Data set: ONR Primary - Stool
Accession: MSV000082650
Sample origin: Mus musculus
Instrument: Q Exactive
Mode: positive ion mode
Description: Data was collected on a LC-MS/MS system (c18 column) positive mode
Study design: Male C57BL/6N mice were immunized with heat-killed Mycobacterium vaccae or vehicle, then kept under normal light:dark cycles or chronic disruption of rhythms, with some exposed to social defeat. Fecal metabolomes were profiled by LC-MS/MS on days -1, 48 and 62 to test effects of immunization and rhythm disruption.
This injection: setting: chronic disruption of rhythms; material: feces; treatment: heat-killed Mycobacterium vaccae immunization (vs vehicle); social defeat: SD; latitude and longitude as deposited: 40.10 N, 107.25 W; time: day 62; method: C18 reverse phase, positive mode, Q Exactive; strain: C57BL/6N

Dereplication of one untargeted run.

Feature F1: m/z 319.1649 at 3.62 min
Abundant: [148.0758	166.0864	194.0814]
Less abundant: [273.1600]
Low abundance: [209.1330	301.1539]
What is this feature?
Likely formula C17H22N2O4 ([M+H]+, ion C17H23N2O4+). Confidence 0.95.
Peak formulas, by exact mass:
148.0758: C9H10NO+
166.0864: C9H12NO2+
194.0814: C10H12NO3+
209.1330: C16H17+
273.1600: C16H21N2O2+ (CH2O2 lost)
301.1539: C17H21N2O3+ (H2O lost)

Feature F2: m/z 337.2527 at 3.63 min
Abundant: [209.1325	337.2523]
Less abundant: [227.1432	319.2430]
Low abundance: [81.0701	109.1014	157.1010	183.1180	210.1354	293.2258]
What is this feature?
Ion formula probably C24H33O+. Confidence 0.84.
Peak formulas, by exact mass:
81.0701: C6H9+
109.1014: C8H13+
157.1010: C12H13+
183.1180: C14H15+
209.1325: C16H17+
227.1432: C16H19O+
293.2258: C22H29+ (C2H4O lost)
319.2430: C24H31+ (H2O lost)
337.2523: C24H33O+ precursor

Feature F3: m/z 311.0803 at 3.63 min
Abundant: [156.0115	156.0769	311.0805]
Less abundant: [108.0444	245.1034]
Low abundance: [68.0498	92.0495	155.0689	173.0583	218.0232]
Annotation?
C12H14N4O4S, seen as [M+H]+. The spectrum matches Sulfadimethoxine, COc1cc(NS(=O)(=O)c2ccc(N)cc2)nc(OC)n1 (MSI level 2).
Peak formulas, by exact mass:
92.0495: C6H6N+ (*c1ccc(N)cc1)
108.0444: C6H6NO+
156.0115: C6H6NO2S+ (*S(=O)(=O)c1ccc(N)cc1)
156.0769: C6H10N3O2+ (*Nc1cc(OC)nc(OC)n1)
218.0232: C6H8N3O4S+ (*S(=O)(=O)Nc1cc(OC)nc(OC)n1)
245.1034: C12H13N4O2+ (H2O2S lost)
311.0805: C12H15N4O4S+ precursor

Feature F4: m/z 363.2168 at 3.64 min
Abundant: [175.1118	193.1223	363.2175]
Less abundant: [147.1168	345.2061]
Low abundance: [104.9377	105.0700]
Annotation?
Composition C21H31O5+; not identified further. Confidence 1.00.
Peak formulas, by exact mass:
105.0700: C8H9+
147.1168: C11H15+
175.1118: C12H15O+
193.1223: C12H17O2+
345.2061: C21H29O4+ (H2O lost)
363.2175: C21H31O5+ precursor
Chance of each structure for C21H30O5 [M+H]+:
Poststerone, CC(=O)C1CCC2(O)C3=CC(=O)C4CC(O)C(O)CC4(C)C3CCC12C (0.12)
Chaetopenoid D, CCC(C=CC=CC(=O)OC1C=CC2=CC(O)C(O)CC2(C)C1C)CO (0.11)
other (0.77)

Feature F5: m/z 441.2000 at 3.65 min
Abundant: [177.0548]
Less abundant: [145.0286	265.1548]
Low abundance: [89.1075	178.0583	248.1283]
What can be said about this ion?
[M+H]+, C24H28N2O6, COc1cc(C=CC(=O)NCCCCNC(=O)C=Cc2ccc(O)c(OC)c2)ccc1O, Diferuloyl putrescine [level 2] Isomers are not excluded. Class: Phenols.
Peak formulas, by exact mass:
145.0286: C9H5O2+
177.0548: C10H9O3+ feruloyl acylium
248.1283: C14H18NO3+ (*CCCCNC(=O)C=Cc1ccc(O)c(OC)c1)
265.1548: C14H21N2O3+ (*NCCCCNC(=O)C=Cc1ccc(O)c(OC)c1)

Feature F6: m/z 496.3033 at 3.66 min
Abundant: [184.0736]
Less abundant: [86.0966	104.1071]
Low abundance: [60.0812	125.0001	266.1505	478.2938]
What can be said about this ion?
[M+H]+ of PC 15:0, C23H46NO8P. Confidence 0.95.
Peak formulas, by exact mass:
86.0966: C5H12N+
104.1071: C5H14NO+
125.0001: C2H6O4P+
184.0736: C5H15NO4P+

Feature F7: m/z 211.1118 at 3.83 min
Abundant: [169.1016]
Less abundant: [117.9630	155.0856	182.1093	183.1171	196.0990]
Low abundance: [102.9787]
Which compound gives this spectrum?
Composition C15H15O+; not identified further. Confidence 1.00.
Peak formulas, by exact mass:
155.0856: C12H11+ (C3H4O lost)
169.1016: C13H13+ (C2H2O lost)
182.1093: C14H14+•
183.1171: C14H15+ (CO lost)

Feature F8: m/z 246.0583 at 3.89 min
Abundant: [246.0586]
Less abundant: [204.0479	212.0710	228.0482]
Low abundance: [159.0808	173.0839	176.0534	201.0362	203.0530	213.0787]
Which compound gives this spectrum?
Likely formula C13H11NO2S ([M+H]+, ion C13H12NO2S+). Confidence 1.00.
Peak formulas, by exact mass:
159.0808: C11H11O+ (C2HNOS lost)
173.0839: C11H11NO+•
176.0534: C10H10NS+ (C3H2O2 lost)
201.0362: C12H9OS+ (CH3NO lost)
203.0530: C12H11OS+ (HNCO lost)
204.0479: C11H10NOS+ (C2H2O lost)
212.0710: C13H10NO2+ (H2S lost)
213.0787: C13H11NO2+•
228.0482: C13H10NOS+ (H2O lost)
246.0586: C13H12NO2S+ precursor

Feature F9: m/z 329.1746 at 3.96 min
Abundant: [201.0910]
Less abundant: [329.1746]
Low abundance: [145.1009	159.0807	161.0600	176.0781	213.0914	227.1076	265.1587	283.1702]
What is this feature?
Composition C20H25O4+; not identified further. Likely class: Prenol lipids. Confidence 1.00.
Peak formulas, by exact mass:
161.0600: C10H9O2+
201.0910: C13H13O2+
213.0914: C14H13O2+
227.1076: C15H15O2+
283.1702: C19H23O2+ (CH2O2 lost)
329.1746: C20H25O4+ precursor

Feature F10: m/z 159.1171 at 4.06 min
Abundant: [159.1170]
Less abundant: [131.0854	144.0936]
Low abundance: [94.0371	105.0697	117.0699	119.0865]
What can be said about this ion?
Composition C12H15+; not identified further. Confidence 1.00.
Peak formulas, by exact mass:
105.0697: C8H9+ (C4H6 lost)
117.0699: C9H9+ (C3H6 lost)
119.0865: C9H11+ (C3H4 lost)
131.0854: C10H11+ (C2H4 lost)
144.0936: C11H12+•
159.1170: C12H15+ precursor

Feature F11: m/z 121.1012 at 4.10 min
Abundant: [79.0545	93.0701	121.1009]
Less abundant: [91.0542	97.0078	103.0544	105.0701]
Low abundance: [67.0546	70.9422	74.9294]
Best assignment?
Composition C9H13+; not identified further. Confidence 1.00.
Peak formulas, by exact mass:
67.0546: C5H7+ (C4H6 lost)
79.0545: C6H7+ (C3H6 lost)
91.0542: C7H7+ (C2H6 lost)
93.0701: C7H9+ (C2H4 lost)
105.0701: C8H9+ (CH4 lost)
121.1009: C9H13+ precursor

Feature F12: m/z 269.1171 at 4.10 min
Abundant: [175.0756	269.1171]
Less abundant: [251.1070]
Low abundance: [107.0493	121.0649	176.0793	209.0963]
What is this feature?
Composition C17H17O3+; not identified further. Confidence 1.00.
Peak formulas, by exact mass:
107.0493: C7H7O+
121.0649: C8H9O+
175.0756: C11H11O2+ (C6H6O lost)
251.1070: C17H15O2+ (H2O lost)
269.1171: C17H17O3+ precursor

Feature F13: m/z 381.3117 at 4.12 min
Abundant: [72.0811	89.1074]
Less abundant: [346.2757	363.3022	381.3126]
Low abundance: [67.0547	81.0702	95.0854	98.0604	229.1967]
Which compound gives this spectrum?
Likely formula C22H40N2O3 ([M+H]+, ion C22H41N2O3+). Confidence 0.80.
Peak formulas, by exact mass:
67.0547: C5H7+
72.0811: C4H10N+
81.0702: C6H9+
89.1074: C4H13N2+
95.0854: C7H11+
98.0604: C5H8NO+
346.2757: C22H36NO2+ (H2O + NH3 lost)
363.3022: C22H39N2O2+ (H2O lost)
381.3126: C22H41N2O3+ precursor
Chance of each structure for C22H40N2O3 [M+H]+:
CCCCCC(O)C=CC1CCC(=O)C1CCCCC(=O)NCCCCN (in silico) (0.11)
other (0.89)

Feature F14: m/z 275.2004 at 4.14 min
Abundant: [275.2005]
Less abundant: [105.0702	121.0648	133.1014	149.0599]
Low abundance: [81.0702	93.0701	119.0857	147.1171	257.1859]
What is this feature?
Composition C18H27O2+; not identified further. Confidence 0.99.
Peak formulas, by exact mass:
81.0702: C6H9+
93.0701: C7H9+
105.0702: C8H9+
119.0857: C9H11+
121.0648: C8H9O+
133.1014: C10H13+
147.1171: C11H15+
149.0599: C9H9O2+
275.2005: C18H27O2+ precursor

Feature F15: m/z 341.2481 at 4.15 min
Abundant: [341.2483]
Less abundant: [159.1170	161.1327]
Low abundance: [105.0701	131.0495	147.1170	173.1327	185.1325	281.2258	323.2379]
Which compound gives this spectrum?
Composition C23H33O2+; not identified further. Confidence 1.00.
Peak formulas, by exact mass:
105.0701: C8H9+
131.0495: C9H7O+
147.1170: C11H15+
159.1170: C12H15+
161.1327: C12H17+
173.1327: C13H17+
185.1325: C14H17+
281.2258: C21H29+ (C2H4O2 lost)
323.2379: C23H31O+ (H2O lost)
341.2483: C23H33O2+ precursor

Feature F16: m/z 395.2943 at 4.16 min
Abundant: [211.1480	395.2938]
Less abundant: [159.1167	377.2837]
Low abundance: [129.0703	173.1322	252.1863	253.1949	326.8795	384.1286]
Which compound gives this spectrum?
Ion formula probably C27H39O2+. Likely class: Steroids and steroid derivatives. Confidence 0.87.
Peak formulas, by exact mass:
129.0703: C10H9+
159.1167: C12H15+
173.1322: C13H17+
211.1480: C16H19+
252.1863: C19H24+•
253.1949: C19H25+
377.2837: C27H37O+ (H2O lost)
395.2938: C27H39O2+ precursor

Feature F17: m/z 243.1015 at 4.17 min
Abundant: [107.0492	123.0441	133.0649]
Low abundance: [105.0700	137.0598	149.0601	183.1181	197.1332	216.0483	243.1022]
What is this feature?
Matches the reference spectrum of Equol. Formula C15H14O3, ion [M+H]+, structure Oc1ccc(C2COc3cc(O)ccc3C2)cc1.
Peak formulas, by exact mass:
105.0700: C8H9+
107.0492: C7H7O+ hydroxybenzyl
123.0441: C7H7O2+
133.0649: C9H9O+
137.0598: C8H9O2+
149.0601: C9H9O2+ (*C1COc2cc(O)ccc2C1)
243.1022: C15H15O3+ precursor

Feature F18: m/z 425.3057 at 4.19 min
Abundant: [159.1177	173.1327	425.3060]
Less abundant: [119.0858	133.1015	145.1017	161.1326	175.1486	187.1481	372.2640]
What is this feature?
Ion formula probably C28H41O3+. Confidence 0.76.
Peak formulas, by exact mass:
119.0858: C9H11+
133.1015: C10H13+
145.1017: C11H13+
159.1177: C12H15+
161.1326: C12H17+
173.1327: C13H17+
175.1486: C13H19+
187.1481: C14H19+
425.3060: C28H41O3+ precursor

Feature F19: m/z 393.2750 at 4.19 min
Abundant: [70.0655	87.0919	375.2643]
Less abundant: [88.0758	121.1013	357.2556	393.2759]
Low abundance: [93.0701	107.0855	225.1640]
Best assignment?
Likely formula C22H36N2O4 ([M+H]+, ion C22H37N2O4+). Confidence 0.84.
Peak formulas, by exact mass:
70.0655: C4H8N+
87.0919: C4H11N2+
88.0758: C4H10NO+
93.0701: C7H9+
107.0855: C8H11+
121.1013: C9H13+
357.2556: C22H33N2O2+ (2 H2O lost)
375.2643: C22H35N2O3+ (H2O lost)
393.2759: C22H37N2O4+ precursor

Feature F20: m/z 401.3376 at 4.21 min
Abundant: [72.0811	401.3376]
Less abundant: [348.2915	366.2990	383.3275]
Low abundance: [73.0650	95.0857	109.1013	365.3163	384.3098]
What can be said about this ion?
Likely formula C22H44N2O4 ([M+H]+, ion C22H45N2O4+). Confidence 0.96.
Peak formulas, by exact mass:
72.0811: C4H10N+
73.0650: C4H9O+
95.0857: C7H11+
109.1013: C8H13+
348.2915: C22H38NO2+ (2 H2O + NH3 lost)
365.3163: C22H41N2O2+ (2 H2O lost)
366.2990: C22H40NO3+ (H2O + NH3 lost)
383.3275: C22H43N2O3+ (H2O lost)
384.3098: C22H42NO4+ (NH3 lost)
401.3376: C22H45N2O4+ precursor

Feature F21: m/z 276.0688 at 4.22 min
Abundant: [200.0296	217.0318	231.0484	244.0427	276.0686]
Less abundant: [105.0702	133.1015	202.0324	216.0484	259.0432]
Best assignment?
Composition C14H14NO3S+; not identified further. Confidence 0.90.
Peak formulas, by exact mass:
105.0702: C8H9+
200.0296: C12H8OS+•
202.0324: C11H8NOS+ (C3H6O2 lost)
216.0484: C12H10NOS+ (C2H4O2 lost)
217.0318: C12H9O2S+ (C2H5NO lost)
231.0484: C13H11O2S+ (CH3NO lost)
244.0427: C13H10NO2S+ (CH4O lost)
259.0432: C14H11O3S+ (NH3 lost)
276.0686: C14H14NO3S+ precursor

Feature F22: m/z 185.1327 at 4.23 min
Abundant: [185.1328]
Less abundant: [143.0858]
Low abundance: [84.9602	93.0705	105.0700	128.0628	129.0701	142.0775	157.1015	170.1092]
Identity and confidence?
Composition C14H17+; not identified further. Confidence 1.00.
Peak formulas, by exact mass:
93.0705: C7H9+ (C7H8 lost)
105.0700: C8H9+ (C6H8 lost)
129.0701: C10H9+ (C4H8 lost)
143.0858: C11H11+ (C3H6 lost)
157.1015: C12H13+ (C2H4 lost)
170.1092: C13H14+•
185.1328: C14H17+ precursor

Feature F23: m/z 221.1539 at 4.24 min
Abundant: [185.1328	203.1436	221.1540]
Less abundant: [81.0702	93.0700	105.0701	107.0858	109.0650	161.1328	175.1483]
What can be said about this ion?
Composition C14H21O2+; not identified further. Confidence 0.99.
Peak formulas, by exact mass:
81.0702: C6H9+
93.0700: C7H9+
105.0701: C8H9+
107.0858: C8H11+
109.0650: C7H9O+
161.1328: C12H17+ (C2H4O2 lost)
175.1483: C13H19+ (CH2O2 lost)
185.1328: C14H17+ (2 H2O lost)
203.1436: C14H19O+ (H2O lost)
221.1540: C14H21O2+ precursor

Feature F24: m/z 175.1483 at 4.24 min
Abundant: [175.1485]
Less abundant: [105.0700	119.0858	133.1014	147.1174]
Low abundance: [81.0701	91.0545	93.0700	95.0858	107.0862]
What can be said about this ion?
Composition C13H19+; not identified further. Confidence 1.00.
Peak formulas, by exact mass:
81.0701: C6H9+ (C7H10 lost)
91.0545: C7H7+ (C6H12 lost)
93.0700: C7H9+ (C6H10 lost)
95.0858: C7H11+ (C6H8 lost)
105.0700: C8H9+ (C5H10 lost)
107.0862: C8H11+ (C5H8 lost)
119.0858: C9H11+ (C4H8 lost)
133.1014: C10H13+ (C3H6 lost)
147.1174: C11H15+ (C2H4 lost)
175.1485: C13H19+ precursor

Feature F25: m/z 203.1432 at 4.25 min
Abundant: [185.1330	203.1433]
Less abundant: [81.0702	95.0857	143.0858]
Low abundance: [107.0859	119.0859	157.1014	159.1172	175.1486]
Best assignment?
Composition C14H19O+; not identified further. Confidence 1.00.
Peak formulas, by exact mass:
81.0702: C6H9+
95.0857: C7H11+
107.0859: C8H11+ (C6H8O lost)
119.0859: C9H11+ (C5H8O lost)
143.0858: C11H11+ (C3H8O lost)
157.1014: C12H13+ (C2H6O lost)
159.1172: C12H15+ (C2H4O lost)
175.1486: C13H19+ (CO lost)
185.1330: C14H17+ (H2O lost)
203.1433: C14H19O+ precursor

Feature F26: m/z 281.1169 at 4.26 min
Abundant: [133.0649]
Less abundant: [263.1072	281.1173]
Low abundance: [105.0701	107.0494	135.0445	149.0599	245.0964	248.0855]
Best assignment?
Composition C18H17O3+; not identified further. Confidence 0.98.
Peak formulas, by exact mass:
107.0494: C7H7O+
133.0649: C9H9O+
149.0599: C9H9O2+
245.0964: C18H13O+ (2 H2O lost)
263.1072: C18H15O2+ (H2O lost)
281.1173: C18H17O3+ precursor
Chance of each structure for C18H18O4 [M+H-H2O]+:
Enterolactone, O=C1OCC(Cc2cccc(O)c2)C1Cc1cccc(O)c1 (0.30)
other (0.70)

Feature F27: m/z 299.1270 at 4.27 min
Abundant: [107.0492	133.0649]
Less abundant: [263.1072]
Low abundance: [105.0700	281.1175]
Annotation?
[M+H]+ of Enterolactone (C18H18O4); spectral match. c1cc(O)cc(CC2COC(=O)C2Cc2cccc(O)c2)c1.
Peak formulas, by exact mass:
105.0700: C8H9+
107.0492: C7H7O+ (*Cc1cccc(O)c1)
133.0649: C9H9O+
263.1072: C18H15O2+ (2 H2O lost)
281.1175: C18H17O3+ (H2O lost)

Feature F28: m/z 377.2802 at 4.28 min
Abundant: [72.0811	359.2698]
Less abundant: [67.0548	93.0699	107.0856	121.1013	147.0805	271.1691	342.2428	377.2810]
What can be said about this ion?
Likely formula C22H36N2O3 ([M+H]+, ion C22H37N2O3+). Confidence 0.95.
Peak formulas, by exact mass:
67.0548: C5H7+
72.0811: C4H10N+
93.0699: C7H9+
107.0856: C8H11+
121.1013: C9H13+
147.0805: C10H11O+
342.2428: C22H32NO2+ (H2O + NH3 lost)
359.2698: C22H35N2O2+ (H2O lost)
377.2810: C22H37N2O3+ precursor

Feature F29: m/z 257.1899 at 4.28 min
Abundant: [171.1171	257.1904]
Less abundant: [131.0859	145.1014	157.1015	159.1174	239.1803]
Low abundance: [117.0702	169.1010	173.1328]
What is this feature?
Composition C18H25O+; not identified further. Confidence 1.00.
Peak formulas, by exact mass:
117.0702: C9H9+
131.0859: C10H11+
145.1014: C11H13+
157.1015: C12H13+
159.1174: C12H15+ (C6H10O lost)
169.1010: C13H13+ (C5H12O lost)
171.1171: C13H15+ (C5H10O lost)
173.1328: C13H17+ (C5H8O lost)
239.1803: C18H23+ (H2O lost)
257.1904: C18H25O+ precursor

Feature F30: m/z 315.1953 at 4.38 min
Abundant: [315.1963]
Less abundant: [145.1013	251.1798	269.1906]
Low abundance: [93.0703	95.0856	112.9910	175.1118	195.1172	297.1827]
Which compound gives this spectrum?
Composition C20H27O3+; not identified further. Confidence 1.00.
Peak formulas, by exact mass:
93.0703: C7H9+
95.0856: C7H11+
145.1013: C11H13+
175.1118: C12H15O+
195.1172: C15H15+
251.1798: C19H23+ (CH2O2 + H2O lost)
269.1906: C19H25O+ (CH2O2 lost)
315.1963: C20H27O3+ precursor

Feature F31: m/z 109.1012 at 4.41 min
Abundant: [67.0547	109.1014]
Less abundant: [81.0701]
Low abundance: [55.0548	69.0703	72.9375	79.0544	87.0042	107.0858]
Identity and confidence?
Composition C8H13+; not identified further. Confidence 1.00.
Peak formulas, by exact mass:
55.0548: C4H7+ (C4H6 lost)
67.0547: C5H7+ (C3H6 lost)
69.0703: C5H9+ (C3H4 lost)
79.0544: C6H7+ (C2H6 lost)
81.0701: C6H9+ (C2H4 lost)
109.1014: C8H13+ precursor

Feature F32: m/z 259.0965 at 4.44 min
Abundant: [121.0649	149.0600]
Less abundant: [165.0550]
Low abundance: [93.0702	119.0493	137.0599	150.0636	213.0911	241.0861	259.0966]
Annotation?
O-Desmethylangolensin, CC(C(=O)c1ccc(O)cc1O)c1ccc(O)cc1; C15H14O4, [M+H]+. No standard was run. Likely class: Stilbenes. Confidence 0.97.
Peak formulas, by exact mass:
119.0493: C8H7O+
121.0649: C8H9O+ (*C(C)c1ccc(O)cc1)
137.0599: C8H9O2+
149.0600: C9H9O2+ (*C(=O)C(C)c1ccc(O)cc1)
165.0550: C9H9O3+ (*C(C)C(=O)c1ccc(O)cc1O)
213.0911: C14H13O2+ (CH2O2 lost)
241.0861: C15H13O3+ (H2O lost)
259.0966: C15H15O4+ precursor
Chance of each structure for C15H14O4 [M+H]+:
O-Desmethylangolensin, CC(C(=O)c1ccc(O)cc1O)c1ccc(O)cc1 (0.97)
other (0.03)

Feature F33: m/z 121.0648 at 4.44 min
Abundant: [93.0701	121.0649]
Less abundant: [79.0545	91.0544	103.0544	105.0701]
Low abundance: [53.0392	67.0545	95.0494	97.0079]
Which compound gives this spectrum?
Composition C8H9O+; not identified further. Likely class: Benzene and substituted derivatives. Confidence 1.00.
Peak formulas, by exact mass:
53.0392: C4H5+ (C4H4O lost)
67.0545: C5H7+ (C3H2O lost)
79.0545: C6H7+ (C2H2O lost)
91.0544: C7H7+ (CH2O lost)
93.0701: C7H9+ (CO lost)
95.0494: C6H7O+ (C2H2 lost)
103.0544: C8H7+ (H2O lost)
121.0649: C8H9O+ precursor

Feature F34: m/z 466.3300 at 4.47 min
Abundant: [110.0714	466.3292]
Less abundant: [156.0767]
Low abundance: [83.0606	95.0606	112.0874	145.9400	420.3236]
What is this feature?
Composition C25H44N3O5+; not identified further. Confidence 0.99.
Peak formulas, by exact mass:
83.0606: C4H7N2+
95.0606: C5H7N2+
110.0714: C5H8N3+
112.0874: C5H10N3+
156.0767: C6H10N3O2+
420.3236: C24H42N3O3+ (CH2O2 lost)
466.3292: C25H44N3O5+ precursor

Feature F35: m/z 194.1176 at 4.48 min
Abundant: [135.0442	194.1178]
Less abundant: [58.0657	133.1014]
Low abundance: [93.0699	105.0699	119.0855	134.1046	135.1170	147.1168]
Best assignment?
Composition C11H16NO2+; not identified further. Confidence 1.00.
Peak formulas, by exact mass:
58.0657: C3H8N+
93.0699: C7H9+
105.0699: C8H9+ (C3H7NO2 lost)
119.0855: C9H11+ (C2H5NO2 lost)
133.1014: C10H13+ (CH3NO2 lost)
135.0442: C8H7O2+ (C3H9N lost)
135.1170: C10H15+ (CHNO2 lost)
194.1178: C11H16NO2+ precursor
Chance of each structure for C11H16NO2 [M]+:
(4-carboxyphenyl)methyl-trimethylazanium, C[N+](C)(C)Cc1ccc(C(=O)O)cc1 (0.30)
other (0.70)

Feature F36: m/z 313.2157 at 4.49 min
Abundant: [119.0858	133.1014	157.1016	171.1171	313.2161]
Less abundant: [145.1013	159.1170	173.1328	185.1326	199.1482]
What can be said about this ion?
Ion formula probably C21H29O2+. Confidence 0.81.
Peak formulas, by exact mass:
119.0858: C9H11+
133.1014: C10H13+
145.1013: C11H13+
157.1016: C12H13+
159.1170: C12H15+
171.1171: C13H15+
173.1328: C13H17+
185.1326: C14H17+
199.1482: C15H19+
313.2161: C21H29O2+ precursor

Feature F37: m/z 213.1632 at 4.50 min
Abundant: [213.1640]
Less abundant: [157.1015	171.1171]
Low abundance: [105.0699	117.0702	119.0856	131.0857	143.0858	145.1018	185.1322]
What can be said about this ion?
Composition C16H21+; not identified further. Confidence 1.00.
Peak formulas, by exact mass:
105.0699: C8H9+
117.0702: C9H9+ (C7H12 lost)
119.0856: C9H11+ (C7H10 lost)
131.0857: C10H11+ (C6H10 lost)
143.0858: C11H11+ (C5H10 lost)
145.1018: C11H13+ (C5H8 lost)
157.1015: C12H13+ (C4H8 lost)
171.1171: C13H15+ (C3H6 lost)
185.1322: C14H17+ (C2H4 lost)
213.1640: C16H21+ precursor

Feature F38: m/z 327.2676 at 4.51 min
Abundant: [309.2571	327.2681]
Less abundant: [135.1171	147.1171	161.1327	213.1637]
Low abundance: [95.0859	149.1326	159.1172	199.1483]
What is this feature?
Composition C23H35O+; not identified further. Likely class: Steroids and steroid derivatives. Confidence 1.00.
Peak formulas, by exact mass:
95.0859: C7H11+
135.1171: C10H15+
147.1171: C11H15+
149.1326: C11H17+
159.1172: C12H15+
161.1327: C12H17+
199.1483: C15H19+
213.1637: C16H21+
309.2571: C23H33+ (H2O lost)
327.2681: C23H35O+ precursor
Chance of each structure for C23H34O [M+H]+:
C=C1C=CCC23CCC4C(CCC5CC(O)CCC54C)C2CCC13 (0.07)
C#CC(C)C1CCC2C3CC=C4CC(O)CCC4(C)C3CCC12C (0.06)
CC1CC(O)CC2CCC3=C4CCC5CCCCC5C4=CCC3C12 (0.03)
other (0.84)
